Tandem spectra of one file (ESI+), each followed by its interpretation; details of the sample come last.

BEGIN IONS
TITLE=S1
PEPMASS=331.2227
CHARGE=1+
331.2229 8 precursor
228.1231 11 C11H18NO4+
214.1439 34 C11H20NO3+
200.1279 6 C10H18NO3+
196.1332 21 C11H18NO2+
196.0980 6
186.1486 10 C10H20NO2+
178.0863 22 C10H12NO2+
168.1383 10 C10H18NO+
152.1076 4 C9H14NO+
150.0915 14 C9H12NO+
140.0706 4 C7H10NO2+
128.0710 6 C6H10NO2+
118.0866 4
112.0760 4
111.0444 9 C6H7O2+
104.1073 5 C5H14NO+
101.0602 16 C5H9O2+
100.0761 100 C5H10NO+
87.0811 5 C5H11O+
86.0970 36 C5H12N+
86.0606 56 C4H8NO+
83.0495 3
74.0971 6 C4H12N+
69.0706 8 C5H9+
END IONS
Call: Likely formula C16H30N2O5 ([M+H]+, ion C16H31N2O5+). Confidence 0.92. It comes off at 2.9 min.

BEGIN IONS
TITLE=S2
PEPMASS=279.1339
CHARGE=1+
279.1339 100 precursor
262.1069 4
261.1236 78 C14H17N2O3+
251.1385 8
234.1110 7
233.1270 13
233.0827 6
215.1044 6
205.0861 5 C12H13O3+
191.0702 5 C11H11O3+
187.1117 5 C13H15O+
187.0755 8 C12H11O2+
173.0962 8 C12H13O+
163.0755 6 C10H11O2+
161.0962 5 C11H13O+
159.1167 4 C12H15+
159.0804 7 C11H11O+
147.0808 5 C10H11O+
145.1017 7 C11H13+
131.0857 6 C10H11+
124.0759 6 C7H10NO+
121.0650 4 C8H9O+
120.0810 5 C8H10N+
119.0858 5 C9H11+
114.0916 8 C6H12NO+
109.0650 4 C7H9O+
105.0703 6 C8H9+
86.0606 7 C4H8NO+
END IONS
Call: Likely formula C14H18N2O4 ([M+H]+, ion C14H19N2O4+). Confidence 0.74. It comes off at 2.9 min.

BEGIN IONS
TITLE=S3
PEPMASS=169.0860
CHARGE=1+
169.0880 44 precursor
154.0772 4
151.0755 24 C9H11O2+
141.0910 12 C8H13O2+
141.0695 5
141.0542 5 C7H9O3+
127.0756 65 C7H11O2+
123.0807 53 C8H11O+
123.0442 3
111.0444 100 C6H7O2+
109.0652 54 C7H9O+
105.0701 4 C8H9+
99.0810 15 C6H11O+
95.0861 14 C7H11+
95.0493 5 C6H7O+
85.0655 13 C5H9O+
83.0498 7 C5H7O+
81.0705 17 C6H9+
79.0546 4
71.0498 3
69.0342 40 C4H5O+
67.0547 3
END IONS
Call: Ion formula C9H13O3+; adduct and structure open. Confidence 1.00. It comes off at 2.8 min.
Possible structures for C9H12O3 [M+H]+ (probability): 3-methyl-2-(3-oxobutyl)-2H-furan-5-one, CC(=O)CCC1OC(=O)C=C1C 0.18; Epoxyoxophorone, CC1(C)CC(=O)C2OC2(C)C1=O 0.04; 2-(3-oxobutyl)cyclopentane-1,3-dione, CC(=O)CCC1C(=O)CCC1=O 0.03; CC(=O)CCC1=C(C)COC1=O (in silico) 0.03; none of these 0.72

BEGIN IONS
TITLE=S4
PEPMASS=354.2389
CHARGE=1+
354.2383 8 precursor
337.2119 14
309.2176 5 C17H29N2O3+
228.1597 5 C12H22NO3+
227.1756 12 C12H23N2O2+
210.1489 100 C12H20NO2+
209.1649 12 C12H21N2O+
182.1540 45 C11H20NO+
140.0707 12 C7H10NO2+
128.0708 30 C6H10NO2+
112.0761 5 C6H10NO+
111.0444 17 C6H7O2+
100.1125 29 C6H14N+
100.0761 11 C5H10NO+
83.0861 8 C6H11+
74.0971 8 C4H12N+
55.0550 5 C4H7+
END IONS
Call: Ion formula C18H32N3O4+; adduct and structure open. Confidence 0.99. It comes off at 2.8 min.

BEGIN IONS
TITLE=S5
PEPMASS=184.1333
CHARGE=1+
184.1333 13 precursor
156.1384 100 C9H18NO+
138.1278 6 C9H16N+
111.0444 3
110.0604 4
100.0761 6 C5H10NO+
85.0654 5 C5H9O+
74.0971 13 C4H12N+
57.0706 35 C4H9+
END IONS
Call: Ion formula C10H18NO2+; adduct and structure open. Confidence 1.00. It comes off at 2.9 min.

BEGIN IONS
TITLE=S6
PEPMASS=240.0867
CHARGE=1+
240.0863 46 precursor
222.0761 15 C11H12NO4+
221.1476 3
212.1650 8
208.0605 100 C10H10NO4+
194.0814 3
190.0495 3
180.0652 10 C9H10NO3+
162.0550 12 C9H8NO2+
134.0601 17 C8H8NO+
130.1225 3
113.0964 10
112.0757 3
103.0759 5 C5H11O2+
95.0856 3
59.0499 5 C3H7O+
END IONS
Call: Likely formula C11H13NO5 ([M+H]+, ion C11H14NO5+). Confidence 0.94. It comes off at 2.9 min.

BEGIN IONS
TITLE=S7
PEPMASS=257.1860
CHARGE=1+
240.1594 81 C13H22NO3+
220.0278 17
215.1062 8
212.1644 72 C12H22NO2+
211.1124 20
211.0750 11
201.0912 9
197.0955 12
193.0859 9
185.0964 9
183.1165 14
183.0797 13
169.1008 14
157.1014 10 C12H13+
155.0856 9
151.0746 8
130.1225 34 C7H16NO+
128.0702 13 C6H10NO2+
123.0804 11 C8H11O+
113.0964 100 C7H13O+
111.0442 14 C6H7O2+
109.0652 10 C7H9O+
107.0859 11 C8H11+
105.0699 9 C8H9+
100.0759 14 C5H10NO+
95.0859 18 C7H11+
95.0494 10 C6H7O+
83.0498 8 C5H7O+
END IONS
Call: Likely formula C13H24N2O3 ([M+H]+, ion C13H25N2O3+). Class: Fatty Acyls. Confidence 0.95. It comes off at 2.9 min.
Possible structures for C13H24N2O3 [M+H]+ (probability): N'-(6-oxoheptyl)hexanediamide, CC(=O)CCCCCNC(=O)CCCCC(N)=O 0.29; none of these 0.71

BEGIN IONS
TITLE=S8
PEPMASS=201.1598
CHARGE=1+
184.1332 97 C10H18NO2+
156.1383 100 C9H18NO+
128.0707 11 C6H10NO2+
111.0443 6
100.0761 12 C5H10NO+
85.0653 5 C5H9O+
74.0970 12 C4H12N+
57.0706 11 C4H9+
END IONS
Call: Ion formula C10H21N2O2+; adduct and structure open. Class: Fatty Acyls. Confidence 1.00. It comes off at 2.9 min.

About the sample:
Source given for the study: environmental samples
Acquired on: Q Exactive
Run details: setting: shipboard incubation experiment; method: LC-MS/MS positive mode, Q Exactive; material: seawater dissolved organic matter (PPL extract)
Project: LC-MS/MS based (pos mode) non-targeted Metabolomics from PPL solid-extracted DOM from EXPORTS ReRun
